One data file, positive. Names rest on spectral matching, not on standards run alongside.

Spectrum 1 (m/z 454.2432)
178.095; 13 / 179.076; 5 / 181.086; 14 = C10H13O3+ / 184.096; 4 = C9H14NO3+ / 194.091; 10 / 195.033; 4 / 201.128; 6 = C14H17O+ / 209.118; 100 = C12H17O3+ / 210.123; 8 / 213.155; 3 / 225.085; 4 / 237.093; 5 / 242.117; 5 = C15H16NO2+ / 335.235; 4 / 358.129; 4 / 376.187; 6 / 381.224; 5 / 392.020; 4
-> The ion is C23H36NO8+. Retention time: 285 s.

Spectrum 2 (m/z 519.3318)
187.149; 42 = C14H19+ / 197.135; 14 / 201.128; 13 = C14H17O+ / 203.140; 31 / 213.127; 15 = C15H17O+ / 231.138; 28 = C15H19O2+ / 233.154; 56 = C15H21O2+ / 239.107; 16 = C16H15O2+ / 257.191; 15 = C18H25O+ / 419.291; 22 / 437.304; 48 = C29H41O3+ (loss of CH6O4) / 438.306; 13 / 455.314; 37 = C29H43O4+ (loss of CH2O2 + H2O) / 465.300; 37 = C30H41O4+ (loss of 3 H2O) / 473.324; 100 = C29H45O5+ (loss of CH2O2) / 474.330; 26 / 501.326; 19 / 519.333; 45 = C30H47O7+ (precursor)
-> C30H47O7+; most likely C30H46O7 as [M+H]+. No structure assigned. Retention time: 262 s.

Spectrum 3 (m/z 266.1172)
187.061; 5 / 189.069; 25 = C15H9+ (loss of C2H7NO2) / 190.078; 18 = C15H10+• / 191.086; 54 = C15H11+ (loss of C2H5NO2) / 192.089; 11 / 193.098; 6 / 201.070; 3 = C16H9+ (loss of CH7NO2) / 202.073; 4 / 203.083; 12 / 205.064; 3 = C15H9O+ (loss of C2H7NO) / 219.080; 74 = C16H11O+ (loss of CH5NO) / 220.085; 9 / 221.101; 3 / 223.102; 4 / 231.080; 4 = C17H11O+ (loss of H2O + NH3) / 247.081; 4 / 249.091; 100 = C17H13O2+ (loss of NH3) / 250.094; 27
-> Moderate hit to Anonaine, c1ccc2c(c1)CC1NCCc3cc4c(c-2c31)OCO4; C17H15NO2 as [M+H]+. The formula is firmer than the structure. (Alkaloids and derivatives > Aporphines). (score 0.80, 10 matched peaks). Retention time: 229 s.

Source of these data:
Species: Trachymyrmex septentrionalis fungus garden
Mass spectrometer: maXis
Sample: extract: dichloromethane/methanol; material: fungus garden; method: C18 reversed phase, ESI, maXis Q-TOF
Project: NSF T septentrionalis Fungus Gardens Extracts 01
